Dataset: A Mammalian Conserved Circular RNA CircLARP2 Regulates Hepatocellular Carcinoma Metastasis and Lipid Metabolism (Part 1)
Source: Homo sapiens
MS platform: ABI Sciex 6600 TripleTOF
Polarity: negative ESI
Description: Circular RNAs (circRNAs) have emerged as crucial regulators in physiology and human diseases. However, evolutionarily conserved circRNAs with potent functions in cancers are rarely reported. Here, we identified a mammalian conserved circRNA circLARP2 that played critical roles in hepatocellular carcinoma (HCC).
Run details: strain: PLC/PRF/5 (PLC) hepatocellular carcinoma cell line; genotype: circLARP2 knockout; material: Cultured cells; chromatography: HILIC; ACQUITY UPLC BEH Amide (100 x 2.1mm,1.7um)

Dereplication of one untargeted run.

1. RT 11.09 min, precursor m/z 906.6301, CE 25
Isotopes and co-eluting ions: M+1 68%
112.9850; 43
203.8449; 15
273.2802; 14 C17H37O2-
283.2661; 49
285.2627; 23
301.8981; 24
309.2815; 59 C20H37O2-
311.2797; 19
329.2500; 100 C22H33O2-
355.2653; 100 C24H35O2-
508.3453; 16 C32H46NO4-
846.6068; 78 C49H85NO8P- loss of C2H4O2
Interpretation: Ion C51H89NO10P-, likely [M+HCOO]- of C50H88NO8P; structure open. Likely class: Glycerophospholipids. Confidence 0.91.

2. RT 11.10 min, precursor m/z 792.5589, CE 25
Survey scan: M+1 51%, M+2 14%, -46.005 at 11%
78.9582; 4
140.0112; 7
196.0380; 3
213.7503; 5
231.2120; 2
241.2174; 27 C15H29O2-
255.2336; 75 C16H31O2-
256.2371; 16
257.2402; 5
259.2438; 5 C19H31-
269.2493; 37 C17H33O2-
281.2489; 12 C18H33O2-
282.2523; 15
283.2646; 64 C18H35O2-
284.2591; 4
285.2601; 9 C21H33-
301.9455; 3
303.2338; 68 C20H31O2-
305.2492; 6 C20H33O2-
309.2810; 33 C20H37O2-
329.2499; 100 C22H33O2-
331.2651; 3
480.3138; 7
494.3296; 2
506.3277; 6 C25H49NO7P-
730.5764; 3
732.5650; 54
792.5560; 33 C45H79NO8P- precursor
Interpretation: Level 3: PE 40:5 | C45H80NO8P | [M-H]-.

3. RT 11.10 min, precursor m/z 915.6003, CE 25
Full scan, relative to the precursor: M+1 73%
81.0716; 13 C6H9-
143.8678; 13
241.0127; 25 C6H10O8P-
283.2649; 26 C18H35O2-
301.9474; 59
333.2802; 50 C22H37O2-
419.2585; 25 C21H40O6P-
689.7432; 18
762.1071; 16
915.6010; 100 C49H88O13P- precursor
Interpretation: Lipid: PI 18:0_22:3 (C49H89O13P, [M-H]-).

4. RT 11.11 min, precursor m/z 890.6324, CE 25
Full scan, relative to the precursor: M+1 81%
152.9950; 12
159.0975; 10
217.8770; 15
241.0130; 25 C6H10O8P-
256.7792; 12
276.1351; 12
281.2508; 13
290.8172; 12
307.2649; 23 C20H35O2-
327.2347; 21 C22H31O2-
329.2500; 35 C22H33O2-
357.2806; 100 C24H37O2-
518.3624; 14 C27H53NO6P-
830.6142; 70
Interpretation: Lipid PC O-42:7 (C50H88NO7P, [M+HCOO]-); chains and positions are not fixed. Confidence 0.90.

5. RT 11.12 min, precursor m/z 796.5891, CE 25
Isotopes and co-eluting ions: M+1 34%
168.0429; 5 C4H11NO4P-
224.0697; 3
255.2336; 12 C16H31O2-
279.2338; 5 C18H31O2-
281.2495; 51 C18H33O2-
283.2652; 35 C18H35O2-
305.2496; 100 C20H33O2-
307.2652; 39 C20H35O2-
333.2808; 11 C22H37O2-
508.3428; 4 C25H51NO7P-
796.5888; 24 C45H83NO8P- precursor
Interpretation: Ion C45H83NO8P-, likely [M-H]- of C45H84NO8P; structure open. Likely class: Glycerophospholipids. Confidence 0.92.
Possible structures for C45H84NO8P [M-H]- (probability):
0.22 CCCCCCCCC=CCC=CCC=CCCCC(=O)OC(COC(=O)CCCCCCCCCCCCCCCCC)COP(=O)(O)OCCN(C)C
0.06 CCCCCCCCC=CCC=CCC=CCCCC(=O)OCC(COP(=O)(O)OCCN(C)C)OC(=O)CCCCCCCCCCCCCCCCC
0.72 something else

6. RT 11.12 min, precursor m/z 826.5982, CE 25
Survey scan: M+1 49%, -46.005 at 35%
112.0063; 7
281.2492; 7 C18H33O2-
283.2635; 6
293.2494; 15 C19H33O2-
305.2490; 49 C20H33O2-
319.2656; 100 C21H35O2-
319.3052; 6
464.3135; 10
512.0295; 6
522.5342; 6
766.5770; 65 C44H81NO7P- loss of C2H4O2
Interpretation: Ion formula C46H85NO9P-; adduct and structure open. Likely class: Glycerophospholipids. Confidence 0.92.

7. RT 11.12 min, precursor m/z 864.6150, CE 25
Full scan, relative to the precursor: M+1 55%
283.2410; 5
285.2603; 6 C21H33-
303.2333; 10 C20H31O2-
327.2343; 14 C22H31O2-
329.2497; 100 C22H33O2-
357.2806; 8 C24H37O2-
474.3392; 5 C32H44NO2-
492.3473; 12 C25H51NO6P-
494.3639; 4
804.5949; 50 C47H83NO7P- loss of C2H4O2
Interpretation: Ion C49H87NO9P-, likely [M+HCOO]- of C48H86NO7P; structure open. Likely class: Glycerophospholipids. Confidence 0.96.

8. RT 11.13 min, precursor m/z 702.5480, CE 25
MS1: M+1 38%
255.2337; 100 C16H31O2-
446.3060; 3
464.3166; 7 C23H47NO6P-
702.5469; 14 C39H77NO7P- precursor
Interpretation: Ion C39H77NO7P-, likely [M-H]- of C39H78NO7P; structure open. Likely class: Glycerophospholipids. Confidence 0.99.

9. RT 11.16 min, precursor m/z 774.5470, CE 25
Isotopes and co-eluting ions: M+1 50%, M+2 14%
78.9581; 2
140.0114; 3
196.0377; 4
229.1965; 9 C17H25-
283.2440; 47 C21H31-
327.2341; 100 C22H31O2-
446.3056; 10 C23H45NO5P-
464.3162; 31 C23H47NO6P-
774.5470; 29 C45H77NO7P- precursor
Interpretation: Ion formula C45H77NO7P-; adduct and structure open. Likely class: Glycerophospholipids. Confidence 1.00.

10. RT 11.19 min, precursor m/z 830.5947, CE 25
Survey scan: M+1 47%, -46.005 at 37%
168.0429; 2
224.0698; 2
253.2178; 3
255.2337; 7 C16H31O2-
279.2339; 36 C18H31O2-
281.2495; 100 C18H33O2-
283.2661; 9
307.2654; 7 C20H35O2-
506.3299; 4
508.3448; 2
770.5735; 34 C43H81NO8P- loss of C2H4O2
Interpretation: Head-group and chain ions give phosphatidylcholine: PC 18:1_18:1, C44H84NO8P, [M+HCOO]-.

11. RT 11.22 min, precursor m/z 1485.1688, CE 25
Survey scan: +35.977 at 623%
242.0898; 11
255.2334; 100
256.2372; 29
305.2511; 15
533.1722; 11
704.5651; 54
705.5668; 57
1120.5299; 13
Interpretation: Unknown.

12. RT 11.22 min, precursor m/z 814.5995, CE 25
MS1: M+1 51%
281.2495; 100 C18H33O2-
307.2645; 6 C20H35O2-
472.3221; 3
490.3325; 7 C25H49NO6P-
754.5782; 32 C43H81NO7P- loss of C2H4O2
Interpretation: Ion C45H85NO9P-, likely [M+HCOO]- of C44H84NO7P; structure open. Likely class: Glycerophospholipids. Confidence 0.96.

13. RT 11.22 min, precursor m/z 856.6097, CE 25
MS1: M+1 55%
112.9848; 7
168.0426; 5
224.0689; 3
255.2343; 8 C16H31O2-
279.2339; 16 C18H31O2-
281.2497; 27 C18H33O2-
283.2651; 34 C18H35O2-
305.2496; 100 C20H33O2-
307.2651; 21 C20H35O2-
309.2815; 6 C20H37O2-
333.2815; 14 C22H37O2-
508.3385; 5
796.5892; 51 C45H83NO8P- loss of C2H4O2
Interpretation: PC 38:3, C46H86NO8P, [M+HCOO]-; phosphatidylcholine by its class-specific fragments.

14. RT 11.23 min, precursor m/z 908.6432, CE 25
108.1132; 4
144.1609; 3
203.0787; 4
281.2496; 100 C18H33O2-
359.2962; 44 C24H39O2-
582.0773; 4
766.5860; 4
848.6215; 35 C49H87NO8P- loss of C2H4O2
Interpretation: Lipid: PC 18:1_24:4 (C50H90NO8P, [M+HCOO]-).

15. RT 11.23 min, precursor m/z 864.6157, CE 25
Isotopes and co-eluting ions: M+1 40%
283.2432; 2
285.2601; 5 C21H33-
303.2339; 4 C20H31O2-
327.2344; 7 C22H31O2-
329.2498; 100 C22H33O2-
357.2825; 6
474.3373; 4
492.3481; 12 C25H51NO6P-
494.3654; 3
804.5926; 43 C47H83NO7P- loss of C2H4O2
864.6148; 2 C49H87NO9P- precursor
Interpretation: Ion C49H87NO9P-, likely [M+HCOO]- of C48H86NO7P; structure open. Likely class: Glycerophospholipids. Confidence 0.97.

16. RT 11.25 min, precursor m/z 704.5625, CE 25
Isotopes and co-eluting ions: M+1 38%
227.2019; 4 C14H27O2-
255.2337; 100 C16H31O2-
448.3210; 3
466.3320; 7 C23H49NO6P-
704.5627; 19 C39H79NO7P- precursor
Interpretation: Ion formula C39H79NO7P-; adduct and structure open. Likely class: Glycerophospholipids. Confidence 0.98.

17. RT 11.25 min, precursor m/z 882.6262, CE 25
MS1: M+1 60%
78.9585; 3
101.9813; 2
110.0518; 3
112.9849; 22
166.0283; 4
168.0428; 6 C4H11NO4P-
224.0707; 5 C7H15NO5P-
255.2339; 22 C16H31O2-
279.2352; 9
281.2496; 100 C18H33O2-
283.2634; 18
305.2498; 66 C20H33O2-
307.2662; 12
309.2825; 24
331.2656; 47 C22H35O2-
333.2813; 75 C22H37O2-
335.2957; 7 C22H39O2-
359.2969; 26 C24H39O2-
822.6053; 88 C47H85NO8P- loss of C2H4O2
835.6246; 3
853.5155; 4
Interpretation: Level 3: PC 18:1_22:3 | C48H88NO8P | [M+HCOO]-.

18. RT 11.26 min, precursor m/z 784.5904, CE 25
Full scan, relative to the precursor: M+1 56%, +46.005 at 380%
168.0430; 4
224.0697; 2
255.2338; 10 C16H31O2-
267.2339; 10 C17H31O2-
281.2495; 100 C18H33O2-
295.2652; 55 C19H35O2-
307.2639; 2
309.2824; 3
321.2807; 7 C21H37O2-
520.3441; 4
784.5880; 21 C44H83NO8P- precursor
Interpretation: Ion C44H83NO8P-, likely [M-H]- of C44H84NO8P; structure open. Likely class: Glycerophospholipids. Confidence 0.98.

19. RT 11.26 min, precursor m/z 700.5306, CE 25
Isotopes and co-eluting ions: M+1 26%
253.2174; 9 C16H29O2-
255.2339; 10 C16H31O2-
267.2335; 21 C17H31O2-
281.2496; 100 C18H33O2-
418.2735; 3
436.2854; 7 C21H43NO6P-
700.5299; 22 C39H75NO7P- precursor
Interpretation: Ion C39H75NO7P-, likely [M-H]- of C39H76NO7P; structure open. Likely class: Glycerophospholipids. Confidence 0.97.

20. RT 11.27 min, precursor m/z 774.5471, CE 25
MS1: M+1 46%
78.9583; 3
140.0114; 5 C2H7NO4P-
177.1656; 2
196.0381; 4 C5H11NO5P-
229.1962; 7 C17H25-
283.2440; 47 C21H31-
327.2343; 100 C22H31O2-
446.3061; 9 C23H45NO5P-
464.3166; 31 C23H47NO6P-
774.5463; 24 C45H77NO7P- precursor
Interpretation: Ion formula C45H77NO7P-; adduct and structure open. Likely class: Glycerophospholipids. Confidence 1.00.

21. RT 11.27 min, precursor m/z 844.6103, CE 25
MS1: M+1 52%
168.0423; 4
224.0695; 2
255.2337; 16 C16H31O2-
267.2338; 10 C17H31O2-
281.2495; 100 C18H33O2-
293.2493; 2
295.2652; 54 C19H35O2-
307.2654; 3
309.2791; 4
321.2810; 13 C21H37O2-
357.2815; 3
520.3414; 5 C26H51NO7P-
784.5892; 51 C44H83NO8P- loss of C2H4O2
Interpretation: PC 18:1_19:1, C45H86NO8P, [M+HCOO]-; phosphatidylcholine by its class-specific fragments. Chain lengths come from the fragments; sn-positions and double-bond positions are open.

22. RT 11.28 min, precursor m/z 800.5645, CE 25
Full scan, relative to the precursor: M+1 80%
127.8579; 8
158.8627; 8
281.2492; 69 C18H33O2-
283.2451; 54
327.2332; 100 C22H31O2-
472.3218; 12 C25H47NO5P-
472.8817; 9
476.3119; 10
490.3313; 31 C25H49NO6P-
533.2914; 8
723.4410; 10
731.8142; 9
740.5638; 22
800.5646; 25 C47H79NO7P- precursor
Interpretation: Ion C47H79NO7P-, likely [M-H]- of C47H80NO7P; structure open. Likely class: Glycerophospholipids. Confidence 0.91.
